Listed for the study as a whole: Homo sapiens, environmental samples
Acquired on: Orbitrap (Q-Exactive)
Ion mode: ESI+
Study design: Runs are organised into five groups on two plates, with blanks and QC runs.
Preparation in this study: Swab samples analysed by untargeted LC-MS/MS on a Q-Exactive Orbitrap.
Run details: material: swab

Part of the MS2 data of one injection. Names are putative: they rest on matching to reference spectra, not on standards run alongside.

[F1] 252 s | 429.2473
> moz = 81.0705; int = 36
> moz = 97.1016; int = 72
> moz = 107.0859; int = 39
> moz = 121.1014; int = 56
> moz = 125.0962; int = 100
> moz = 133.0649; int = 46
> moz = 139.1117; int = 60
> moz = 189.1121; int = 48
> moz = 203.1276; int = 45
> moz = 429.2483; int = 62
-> Composition C22H37O8+; not identified further. (p = 0.98).
Peaks:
81.0705 C6H9+
97.1016 C7H13+
107.0859 C8H11+
121.1014 C9H13+
133.0649 C9H9O+
139.1117 C9H15O+
189.1121 C9H17O4+
203.1276 C10H19O4+
429.2483 precursor

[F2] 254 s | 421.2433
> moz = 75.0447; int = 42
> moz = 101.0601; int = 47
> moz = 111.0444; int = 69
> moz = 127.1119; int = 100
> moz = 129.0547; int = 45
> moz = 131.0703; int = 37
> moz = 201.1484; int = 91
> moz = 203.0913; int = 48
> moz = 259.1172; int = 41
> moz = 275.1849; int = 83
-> Tentative composition C20H37O9+. Another ion of the same compound would help confirm this. (p = 0.87).
Peaks:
75.0447 C3H7O2+
101.0601 C5H9O2+
111.0444 C6H7O2+
127.1119 C8H15O+
129.0547 C6H9O3+
131.0703 C6H11O3+
201.1484 C11H21O3+
203.0913 C9H15O5+
259.1172 C12H19O6+
275.1849 C14H27O5+

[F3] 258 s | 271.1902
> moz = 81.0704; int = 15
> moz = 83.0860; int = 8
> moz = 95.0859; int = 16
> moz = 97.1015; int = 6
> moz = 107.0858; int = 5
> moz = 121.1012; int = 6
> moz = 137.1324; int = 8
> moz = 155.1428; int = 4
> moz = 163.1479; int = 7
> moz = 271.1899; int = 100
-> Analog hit: Brassylic acid | O=C(O)CCCCCCCCCCCC(=O)O | [M+H-H2O]+ | delta +44.0262 | +C2H4O. (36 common, 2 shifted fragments) That gives C15H27O4+.
Peaks:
81.0704 C6H9+
83.0860 C6H11+
95.0859 C7H11+
97.1015 C7H13+
107.0858 C8H11+
121.1012 C9H13+
137.1324 C10H17+
155.1428 C10H19O+
163.1479 C12H19+
271.1899 precursor

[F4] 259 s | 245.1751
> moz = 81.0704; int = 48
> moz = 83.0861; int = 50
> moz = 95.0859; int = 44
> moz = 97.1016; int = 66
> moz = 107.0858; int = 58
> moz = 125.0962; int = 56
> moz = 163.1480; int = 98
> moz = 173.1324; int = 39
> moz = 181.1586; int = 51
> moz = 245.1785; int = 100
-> Level 3: C13H24O4 | [M+H]+ | Brassylic acid or isomer | O=C(O)CCCCCCCCCCCC(=O)O Lipid shorthand: FA 13:1;O2. The spectrum does not place double bonds or branches. Compound class: Fatty Acyls.
Peaks:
81.0704 C6H9+
83.0861 C6H11+
95.0859 C7H11+
97.1016 C7H13+
107.0858 C8H11+
163.1480 C12H19+
173.1324 C13H17+
181.1586 C12H21O+

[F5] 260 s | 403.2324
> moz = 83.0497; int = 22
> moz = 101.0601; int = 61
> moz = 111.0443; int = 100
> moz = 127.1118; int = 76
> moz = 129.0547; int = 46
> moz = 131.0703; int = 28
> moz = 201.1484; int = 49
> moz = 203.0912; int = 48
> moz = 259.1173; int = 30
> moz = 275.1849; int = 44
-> Composition C20H35O8+; not identified further. (p = 0.99).
Peaks:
83.0497 C5H7O+
101.0601 C5H9O2+
111.0443 C6H7O2+
127.1118 C8H15O+
129.0547 C6H9O3+
131.0703 C6H11O3+
201.1484 C11H21O3+
203.0912 C9H15O5+
259.1173 C12H19O6+
275.1849 C14H27O5+

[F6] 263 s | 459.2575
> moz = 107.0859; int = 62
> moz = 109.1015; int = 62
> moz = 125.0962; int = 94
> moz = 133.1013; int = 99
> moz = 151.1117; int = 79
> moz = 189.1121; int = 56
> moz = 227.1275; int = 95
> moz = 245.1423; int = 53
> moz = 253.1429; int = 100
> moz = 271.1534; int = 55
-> Composition C23H39O9+; not identified further. (p = 0.96).
Peaks:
107.0859 C8H11+
109.1015 C8H13+
133.1013 C10H13+
151.1117 C10H15O+
189.1121 C9H17O4+
227.1275 C12H19O4+
253.1429 C14H21O4+
271.1534 C14H23O5+

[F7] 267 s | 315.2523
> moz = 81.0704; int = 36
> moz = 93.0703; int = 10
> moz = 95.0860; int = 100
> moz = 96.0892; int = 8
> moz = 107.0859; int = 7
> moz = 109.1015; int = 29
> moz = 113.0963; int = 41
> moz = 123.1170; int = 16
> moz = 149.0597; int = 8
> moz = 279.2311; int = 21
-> Ion C18H35O4+, likely [M+H]+ of C18H34O4; structure open. (p = 0.86).
Peaks:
81.0704 C6H9+
93.0703 C7H9+
95.0860 C7H11+
107.0859 C8H11+
109.1015 C8H13+
113.0963 C7H13O+
123.1170 C9H15+
279.2311 C18H31O2+

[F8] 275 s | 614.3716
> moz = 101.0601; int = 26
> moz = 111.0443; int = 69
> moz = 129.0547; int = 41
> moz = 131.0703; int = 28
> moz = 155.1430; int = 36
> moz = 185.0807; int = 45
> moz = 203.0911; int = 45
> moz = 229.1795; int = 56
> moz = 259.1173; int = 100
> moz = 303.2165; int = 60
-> Ion C28H56NO13+, likely [M+NH4]+ of C28H52O13; structure open. Class: Glycerolipids. (p = 0.97).
Peaks:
101.0601 C5H9O2+
111.0443 C6H7O2+
129.0547 C6H9O3+
131.0703 C6H11O3+
155.1430 C10H19O+
185.0807 C9H13O4+
203.0911 C9H15O5+
229.1795 C13H25O3+
259.1173 C12H19O6+
303.2165 C16H31O5+

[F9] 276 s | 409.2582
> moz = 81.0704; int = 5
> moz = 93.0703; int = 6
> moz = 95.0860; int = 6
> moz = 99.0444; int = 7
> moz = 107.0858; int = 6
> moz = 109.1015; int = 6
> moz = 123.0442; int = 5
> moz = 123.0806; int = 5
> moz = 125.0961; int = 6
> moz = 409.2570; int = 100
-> Formula C23H36O6 ([M+H]+), rings plus double bonds: 6. No structure assigned.
Peaks:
81.0704 C6H9+
93.0703 C7H9+
95.0860 C7H11+
99.0444 C5H7O2+
107.0858 C8H11+
109.1015 C8H13+
123.0442 C7H7O2+
409.2570 precursor

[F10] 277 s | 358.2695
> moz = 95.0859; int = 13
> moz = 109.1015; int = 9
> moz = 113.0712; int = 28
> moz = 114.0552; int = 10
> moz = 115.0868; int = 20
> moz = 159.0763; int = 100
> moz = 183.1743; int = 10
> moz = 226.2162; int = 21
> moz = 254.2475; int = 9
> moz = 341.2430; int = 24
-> Ion C18H36N3O4+, likely [M+H]+ of C18H35N3O4; structure open. Class: Carboxylic acids and derivatives. (p = 0.88).
Peaks:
95.0859 C7H11+
109.1015 C8H13+
113.0712 C5H9N2O+
114.0552 C5H8NO2+
115.0868 C5H11N2O+
159.0763 C6H11N2O3+
183.1743 C12H23O+
226.2162 C14H28NO+
254.2475 C16H32NO+
341.2430 C18H33N2O4+

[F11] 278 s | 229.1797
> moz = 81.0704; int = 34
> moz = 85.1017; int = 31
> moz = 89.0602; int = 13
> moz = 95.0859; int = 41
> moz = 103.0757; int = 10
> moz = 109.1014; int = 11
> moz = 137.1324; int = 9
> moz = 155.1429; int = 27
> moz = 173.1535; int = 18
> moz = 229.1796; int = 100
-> Composition C13H25O3+; not identified further. (p = 1.00) May be an in-source fragment of F8.
Peaks:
81.0704 C6H9+
85.1017 C6H13+
95.0859 C7H11+
103.0757 C5H11O2+
109.1014 C8H13+
137.1324 C10H17+
155.1429 C10H19O+
173.1535 C10H21O2+
229.1796 precursor

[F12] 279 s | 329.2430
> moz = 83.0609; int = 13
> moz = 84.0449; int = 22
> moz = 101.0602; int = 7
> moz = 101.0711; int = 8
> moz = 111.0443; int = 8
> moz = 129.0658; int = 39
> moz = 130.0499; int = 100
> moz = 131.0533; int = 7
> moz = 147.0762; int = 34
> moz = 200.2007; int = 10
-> C17H32N2O4, [M+H]+, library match (level 2). SMILES CCCCCCCCCCCC(=O)NC(CCC(N)=O)C(=O)O Branching and double-bond position are not determined by this spectrum.
Peaks:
83.0609 C4H7N2+
84.0449 C4H6NO+
101.0711 C4H9N2O+
129.0658 C5H9N2O2+
130.0499 C5H8NO3+
147.0762 C5H11N2O3+
200.2007 C12H26NO+

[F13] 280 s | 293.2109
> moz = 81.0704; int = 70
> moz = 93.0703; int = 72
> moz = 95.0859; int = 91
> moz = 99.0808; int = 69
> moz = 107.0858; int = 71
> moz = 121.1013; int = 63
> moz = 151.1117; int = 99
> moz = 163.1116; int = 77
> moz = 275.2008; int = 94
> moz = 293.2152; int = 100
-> Unassigned.

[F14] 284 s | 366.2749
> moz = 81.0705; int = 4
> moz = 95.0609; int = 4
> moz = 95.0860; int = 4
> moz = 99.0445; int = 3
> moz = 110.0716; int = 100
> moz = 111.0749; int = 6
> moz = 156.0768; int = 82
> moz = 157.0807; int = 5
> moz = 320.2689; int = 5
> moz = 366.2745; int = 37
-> Ion C20H36N3O3+, likely [M+H]+ of C20H35N3O3; structure open. Class: Carboxylic acids and derivatives. (p = 0.96).
Chance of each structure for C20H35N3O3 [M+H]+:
C14:0 N-Acyl Histidine, CCCCCCCCCCCCCC(=O)NC(Cc1cnc[nH]1)C(=O)O, p=0.14
other, p=0.86
Peaks:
81.0705 C6H9+
95.0860 C7H11+
110.0716 C5H8N3+
156.0768 C6H10N3O2+
320.2689 C19H34N3O+
366.2745 precursor

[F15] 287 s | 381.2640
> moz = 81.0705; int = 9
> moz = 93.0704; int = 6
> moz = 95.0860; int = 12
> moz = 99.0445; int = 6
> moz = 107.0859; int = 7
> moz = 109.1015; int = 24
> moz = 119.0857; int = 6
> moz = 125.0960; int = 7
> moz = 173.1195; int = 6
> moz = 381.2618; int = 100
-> Tentative composition C22H37O5+. (p = 0.64).
Peaks:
81.0705 C6H9+
93.0704 C7H9+
95.0860 C7H11+
99.0445 C5H7O2+
107.0859 C8H11+
109.1015 C8H13+
119.0857 C9H11+
381.2618 precursor

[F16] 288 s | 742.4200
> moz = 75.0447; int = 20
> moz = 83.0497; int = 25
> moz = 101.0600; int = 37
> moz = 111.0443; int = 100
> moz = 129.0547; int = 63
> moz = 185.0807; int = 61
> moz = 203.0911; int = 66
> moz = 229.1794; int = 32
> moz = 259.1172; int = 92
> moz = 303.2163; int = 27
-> Ion C34H64NO16+, likely [M+NH4]+ of C34H60O16; structure open. (p = 0.92).
Peaks:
75.0447 C3H7O2+
83.0497 C5H7O+
101.0600 C5H9O2+
111.0443 C6H7O2+
129.0547 C6H9O3+
185.0807 C9H13O4+
203.0911 C9H15O5+
229.1794 C13H25O3+
259.1172 C12H19O6+
303.2163 C16H31O5+

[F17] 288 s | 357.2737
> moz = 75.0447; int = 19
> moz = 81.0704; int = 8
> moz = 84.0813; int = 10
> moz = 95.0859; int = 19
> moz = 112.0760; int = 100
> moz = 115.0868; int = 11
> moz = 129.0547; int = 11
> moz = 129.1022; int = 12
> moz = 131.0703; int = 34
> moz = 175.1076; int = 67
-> Best formula C19H36N2O4 as [M+H]+; not identified further.
Peaks:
75.0447 C3H7O2+
81.0704 C6H9+
84.0813 C5H10N+
95.0859 C7H11+
112.0760 C6H10NO+
115.0868 C5H11N2O+
129.0547 C6H9O3+
129.1022 C6H13N2O+
131.0703 C6H11O3+
175.1076 C7H15N2O3+

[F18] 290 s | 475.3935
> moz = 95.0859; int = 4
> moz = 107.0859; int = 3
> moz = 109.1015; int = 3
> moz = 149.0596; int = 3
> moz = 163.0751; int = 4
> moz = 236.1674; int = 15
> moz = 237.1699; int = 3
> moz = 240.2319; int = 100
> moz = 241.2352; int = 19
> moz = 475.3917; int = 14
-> Unknown.

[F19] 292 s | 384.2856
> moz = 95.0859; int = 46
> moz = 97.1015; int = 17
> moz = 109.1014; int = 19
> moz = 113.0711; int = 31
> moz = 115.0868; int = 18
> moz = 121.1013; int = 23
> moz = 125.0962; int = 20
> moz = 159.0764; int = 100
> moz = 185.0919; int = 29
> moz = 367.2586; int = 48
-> FA 14:1 amide of citrulline, C20H37N3O4, [M+H]+ (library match). Double-bond position and branching are not determined. Class: N-acyl amide.
Peaks:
95.0859 C7H11+
97.1015 C7H13+
109.1014 C8H13+
113.0711 C5H9N2O+
115.0868 C5H11N2O+
121.1013 C9H13+
159.0764 C6H11N2O3+
367.2586 C20H35N2O4+

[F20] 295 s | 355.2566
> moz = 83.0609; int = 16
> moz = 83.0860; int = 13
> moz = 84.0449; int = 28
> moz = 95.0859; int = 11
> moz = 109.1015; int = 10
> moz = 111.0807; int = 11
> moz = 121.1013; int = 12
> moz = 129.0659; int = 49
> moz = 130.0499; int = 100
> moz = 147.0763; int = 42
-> Ion C19H35N2O4+, likely [M+H]+ of C19H34N2O4; structure open. Class: Carboxylic acids and derivatives. (p = 0.96).
Peaks:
83.0609 C4H7N2+
83.0860 C6H11+
84.0449 C4H6NO+
95.0859 C7H11+
109.1015 C8H13+
111.0807 C7H11O+
121.1013 C9H13+
129.0659 C5H9N2O2+
130.0499 C5H8NO3+
147.0763 C5H11N2O3+

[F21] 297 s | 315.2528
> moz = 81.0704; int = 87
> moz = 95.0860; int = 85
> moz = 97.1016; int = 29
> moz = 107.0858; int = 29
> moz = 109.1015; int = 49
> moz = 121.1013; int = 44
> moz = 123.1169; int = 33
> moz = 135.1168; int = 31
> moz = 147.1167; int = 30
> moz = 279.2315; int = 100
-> Ion C18H35O4+, likely [M+H]+ of C18H34O4; structure open. (p = 0.80).
Chance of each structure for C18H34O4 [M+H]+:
18-hydroxy-(9,10)-epoxy-octadecanoate, O=C(O)CCCCCCCC1OC1CCCCCCCCO, p=0.10
other, p=0.90
Peaks:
81.0704 C6H9+
95.0860 C7H11+
97.1016 C7H13+
107.0858 C8H11+
109.1015 C8H13+
121.1013 C9H13+
123.1169 C9H15+
135.1168 C10H15+
147.1167 C11H15+
279.2315 C18H31O2+

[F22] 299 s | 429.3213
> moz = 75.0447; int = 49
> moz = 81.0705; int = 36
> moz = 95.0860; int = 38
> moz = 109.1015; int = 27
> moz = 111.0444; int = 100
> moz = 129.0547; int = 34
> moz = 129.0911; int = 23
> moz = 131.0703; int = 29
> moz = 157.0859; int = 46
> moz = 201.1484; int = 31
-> Tentative composition C24H45O6+. (p = 0.86).
Peaks:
75.0447 C3H7O2+
81.0705 C6H9+
95.0860 C7H11+
109.1015 C8H13+
111.0444 C6H7O2+
129.0547 C6H9O3+
129.0911 C7H13O2+
131.0703 C6H11O3+
157.0859 C8H13O3+
201.1484 C11H21O3+

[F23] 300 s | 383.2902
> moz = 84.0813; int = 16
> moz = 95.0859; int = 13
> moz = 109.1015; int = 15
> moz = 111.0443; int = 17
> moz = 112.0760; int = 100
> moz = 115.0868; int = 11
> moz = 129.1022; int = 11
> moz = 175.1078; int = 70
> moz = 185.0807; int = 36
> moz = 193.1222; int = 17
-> Ion C21H39N2O4+, likely [M+H]+ of C21H38N2O4; structure open. Class: Carboxylic acids and derivatives. (p = 0.76).
Peaks:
84.0813 C5H10N+
95.0859 C7H11+
109.1015 C8H13+
111.0443 C6H7O2+
112.0760 C6H10NO+
115.0868 C5H11N2O+
129.1022 C6H13N2O+
175.1078 C7H15N2O3+
185.0807 C9H13O4+
193.1222 C12H17O2+

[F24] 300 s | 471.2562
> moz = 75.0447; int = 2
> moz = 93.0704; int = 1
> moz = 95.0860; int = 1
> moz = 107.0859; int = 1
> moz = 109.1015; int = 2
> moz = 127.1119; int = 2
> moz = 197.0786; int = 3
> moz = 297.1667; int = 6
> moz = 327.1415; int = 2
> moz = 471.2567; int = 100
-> Ion C22H40NaO9+, likely [M+Na]+ of C22H40O9; structure open. Another ion of the same compound would help confirm this. (p = 0.93).
Peaks:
75.0447 C3H7O2+
93.0704 C7H9+
95.0860 C7H11+
107.0859 C8H11+
109.1015 C8H13+
127.1119 C8H15O+
197.0786 C8H14NaO4+
297.1667 C14H26NaO5+
327.1415 C14H24NaO7+
471.2567 precursor

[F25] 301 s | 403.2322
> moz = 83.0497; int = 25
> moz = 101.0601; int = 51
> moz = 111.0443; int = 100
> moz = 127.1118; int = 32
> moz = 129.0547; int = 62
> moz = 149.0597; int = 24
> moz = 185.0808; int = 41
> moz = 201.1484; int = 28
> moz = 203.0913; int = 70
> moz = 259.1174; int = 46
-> Composition C20H35O8+; not identified further. (p = 0.99).
Peaks:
83.0497 C5H7O+
101.0601 C5H9O2+
111.0443 C6H7O2+
127.1118 C8H15O+
129.0547 C6H9O3+
149.0597 C9H9O2+
185.0808 C9H13O4+
201.1484 C11H21O3+
203.0913 C9H15O5+
259.1174 C12H19O6+

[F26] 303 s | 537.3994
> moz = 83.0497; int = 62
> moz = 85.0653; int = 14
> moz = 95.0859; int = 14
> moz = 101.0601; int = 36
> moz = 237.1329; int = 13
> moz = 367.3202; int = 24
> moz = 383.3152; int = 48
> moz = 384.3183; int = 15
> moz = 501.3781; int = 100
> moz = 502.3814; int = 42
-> Ion C28H57O9+, likely [M+H]+ of C28H56O9; structure open. (p = 0.99).
Chance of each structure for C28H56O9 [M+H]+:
CCCCCCC(O)CCCCCCCCCCC(=O)OCC(CO)(CO)COCC(CO)(CO)CO (in silico), p=0.08
CCCCCCCCCCCCCCCCC(O)C(=O)OCC(CO)(CO)COCC(CO)(CO)CO, p=0.06
CC(C)CCCCCCCCCCCCCC(O)C(=O)OCC(CO)(CO)COCC(CO)(CO)CO, p=0.04
other, p=0.82
Peaks:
83.0497 C5H7O+
85.0653 C5H9O+
95.0859 C7H11+
101.0601 C5H9O2+
237.1329 C10H21O6+
501.3781 C28H53O7+

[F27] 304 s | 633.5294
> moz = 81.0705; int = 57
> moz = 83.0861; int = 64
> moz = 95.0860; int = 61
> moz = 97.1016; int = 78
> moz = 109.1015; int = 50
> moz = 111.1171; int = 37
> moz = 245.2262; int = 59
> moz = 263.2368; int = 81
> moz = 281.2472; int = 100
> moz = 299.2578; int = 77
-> Composition C36H73O8+; not identified further. Class: Fatty Acyls. (p = 0.99).
Peaks:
81.0705 C6H9+
83.0861 C6H11+
95.0860 C7H11+
97.1016 C7H13+
109.1015 C8H13+
111.1171 C8H15+
245.2262 C18H29+
263.2368 C18H31O+
281.2472 C18H33O2+
299.2578 C18H35O3+

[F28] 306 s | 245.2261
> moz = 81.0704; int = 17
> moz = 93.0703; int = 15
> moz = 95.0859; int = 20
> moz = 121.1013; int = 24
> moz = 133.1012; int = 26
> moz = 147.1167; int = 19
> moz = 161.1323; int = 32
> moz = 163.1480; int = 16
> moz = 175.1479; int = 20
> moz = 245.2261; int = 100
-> Composition C18H29+; not identified further. (p = 1.00) Co-elutes with F27, which gives this ion as a fragment: possibly formed in the source.
Peaks:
81.0704 C6H9+
93.0703 C7H9+
95.0859 C7H11+
121.1013 C9H13+
133.1012 C10H13+
147.1167 C11H15+
161.1323 C12H17+
163.1480 C12H19+
175.1479 C13H19+
245.2261 precursor

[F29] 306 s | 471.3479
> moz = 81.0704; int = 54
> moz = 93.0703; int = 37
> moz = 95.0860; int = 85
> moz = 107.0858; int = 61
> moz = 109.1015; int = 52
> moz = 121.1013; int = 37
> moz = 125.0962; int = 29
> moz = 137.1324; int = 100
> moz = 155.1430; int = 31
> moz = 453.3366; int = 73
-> Not annotated.

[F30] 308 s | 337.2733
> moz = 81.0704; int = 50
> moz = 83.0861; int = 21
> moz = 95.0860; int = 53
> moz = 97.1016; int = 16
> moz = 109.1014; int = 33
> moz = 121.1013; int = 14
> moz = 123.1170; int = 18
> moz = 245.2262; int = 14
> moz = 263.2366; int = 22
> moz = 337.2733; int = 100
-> Composition C21H37O3+; not identified further. (p = 1.00).
Peaks:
81.0704 C6H9+
83.0861 C6H11+
95.0860 C7H11+
97.1016 C7H13+
109.1014 C8H13+
121.1013 C9H13+
123.1170 C9H15+
245.2262 C18H29+
263.2366 C18H31O+
337.2733 precursor

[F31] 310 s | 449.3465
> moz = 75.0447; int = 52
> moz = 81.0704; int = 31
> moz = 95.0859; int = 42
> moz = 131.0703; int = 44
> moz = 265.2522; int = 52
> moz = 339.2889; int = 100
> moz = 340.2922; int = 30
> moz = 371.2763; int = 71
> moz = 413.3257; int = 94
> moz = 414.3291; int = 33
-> Ion C24H49O7+, likely [M+H]+ of C24H48O7; structure open. (p = 0.98).
Peaks:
75.0447 C3H7O2+
81.0704 C6H9+
95.0859 C7H11+
131.0703 C6H11O3+
339.2889 C21H39O3+
413.3257 C24H45O5+

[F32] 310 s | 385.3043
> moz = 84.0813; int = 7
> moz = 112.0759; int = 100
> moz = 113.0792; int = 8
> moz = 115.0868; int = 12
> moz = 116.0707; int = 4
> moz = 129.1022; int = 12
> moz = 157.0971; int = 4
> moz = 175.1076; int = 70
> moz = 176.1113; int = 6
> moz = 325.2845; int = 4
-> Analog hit: a known compound | CCCCCCCCCCCCCCCC(=O)NCCCC(NC(C)=O)C(=O)O | [M+H]+ | delta -28.0313 | -C2H4. 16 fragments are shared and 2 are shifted. That gives C21H40N2O4 ([M+H]+). Treat the relationship as a lead only.
Peaks:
112.0759 C6H10NO+
115.0868 C5H11N2O+
116.0707 C5H10NO2+
129.1022 C6H13N2O+
157.0971 C7H13N2O2+
175.1076 C7H15N2O3+
325.2845 C19H37N2O2+

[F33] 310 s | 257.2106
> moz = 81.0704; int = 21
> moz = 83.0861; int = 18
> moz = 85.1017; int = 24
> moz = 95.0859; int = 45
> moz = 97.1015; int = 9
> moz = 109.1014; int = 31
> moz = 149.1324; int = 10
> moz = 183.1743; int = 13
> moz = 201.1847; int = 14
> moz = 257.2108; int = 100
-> Composition C15H29O3+; not identified further. (p = 1.00).
Peaks:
81.0704 C6H9+
83.0861 C6H11+
85.1017 C6H13+
95.0859 C7H11+
97.1015 C7H13+
109.1014 C8H13+
183.1743 C12H23O+
201.1847 C12H25O2+
257.2108 precursor

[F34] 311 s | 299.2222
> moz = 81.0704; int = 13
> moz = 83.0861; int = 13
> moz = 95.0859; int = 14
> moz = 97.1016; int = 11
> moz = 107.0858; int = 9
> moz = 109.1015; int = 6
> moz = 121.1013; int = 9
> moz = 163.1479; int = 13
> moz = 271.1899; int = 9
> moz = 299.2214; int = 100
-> Composition C17H31O4+; not identified further. (p = 0.96).
Peaks:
81.0704 C6H9+
83.0861 C6H11+
95.0859 C7H11+
97.1016 C7H13+
107.0858 C8H11+
109.1015 C8H13+
121.1013 C9H13+
163.1479 C12H19+
271.1899 C15H27O4+
299.2214 precursor

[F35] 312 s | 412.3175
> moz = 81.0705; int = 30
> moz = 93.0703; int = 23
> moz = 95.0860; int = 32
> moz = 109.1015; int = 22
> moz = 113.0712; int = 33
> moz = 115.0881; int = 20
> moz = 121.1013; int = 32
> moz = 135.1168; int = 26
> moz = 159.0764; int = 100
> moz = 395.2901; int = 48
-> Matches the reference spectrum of FA 16:1 amide of citrulline: C22H41N3O4, ion [M+H]+. Class: N-acyl amide.
Peaks:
81.0705 C6H9+
93.0703 C7H9+
95.0860 C7H11+
109.1015 C8H13+
113.0712 C5H9N2O+
121.1013 C9H13+
135.1168 C10H15+
159.0764 C6H11N2O3+
395.2901 C22H39N2O4+

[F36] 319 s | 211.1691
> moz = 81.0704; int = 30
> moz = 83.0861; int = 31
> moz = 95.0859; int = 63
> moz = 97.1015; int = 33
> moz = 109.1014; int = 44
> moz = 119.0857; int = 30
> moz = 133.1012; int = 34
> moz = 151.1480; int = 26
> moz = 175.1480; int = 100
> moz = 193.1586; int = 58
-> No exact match. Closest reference: 3-hydroxylauric acid, CCCCCCCCCC(O)CC(=O)O ([M+H-H2O]+ 199.1693), shifted by +12.0000 (+C). 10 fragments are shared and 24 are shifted. That gives C13H23O2+. The scaffold is a hypothesis.
Peaks:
81.0704 C6H9+
83.0861 C6H11+
95.0859 C7H11+
97.1015 C7H13+
109.1014 C8H13+
133.1012 C10H13+
151.1480 C11H19+
175.1480 C13H19+
193.1586 C13H21O+

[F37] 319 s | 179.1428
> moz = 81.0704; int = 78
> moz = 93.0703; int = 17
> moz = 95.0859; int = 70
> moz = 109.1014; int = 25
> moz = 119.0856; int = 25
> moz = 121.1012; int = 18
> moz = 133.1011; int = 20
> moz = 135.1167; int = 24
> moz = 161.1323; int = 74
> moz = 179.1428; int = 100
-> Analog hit: FA 14:1 | [M+H-H2O]+ | delta -30.0470 | -C2H6. 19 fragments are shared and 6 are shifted. That gives C12H19O+. Treat the relationship as a lead only.
Peaks:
81.0704 C6H9+
93.0703 C7H9+
95.0859 C7H11+
109.1014 C8H13+
119.0856 C9H11+
121.1012 C9H13+
133.1011 C10H13+
135.1167 C10H15+
161.1323 C12H17+
179.1428 precursor

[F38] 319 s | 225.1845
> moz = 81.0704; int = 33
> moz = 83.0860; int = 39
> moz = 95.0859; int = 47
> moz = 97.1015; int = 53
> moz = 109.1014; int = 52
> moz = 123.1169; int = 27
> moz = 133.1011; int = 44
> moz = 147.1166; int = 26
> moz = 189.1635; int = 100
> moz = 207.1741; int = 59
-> Level 3: related to the [M+H-H2O]+ ion of 12-Hydroxy lauric acid, O=C(O)CCCCCCCCCCCO, with +C2H2 (+26.0157 Da). (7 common, 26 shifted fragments) That gives C14H25O2+. Likely change: C2H2 more (two carbons and a double bond). Treat the relationship as a lead only.
Peaks:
81.0704 C6H9+
83.0860 C6H11+
95.0859 C7H11+
97.1015 C7H13+
109.1014 C8H13+
123.1169 C9H15+
147.1166 C11H15+
189.1635 C14H21+
207.1741 C14H23O+
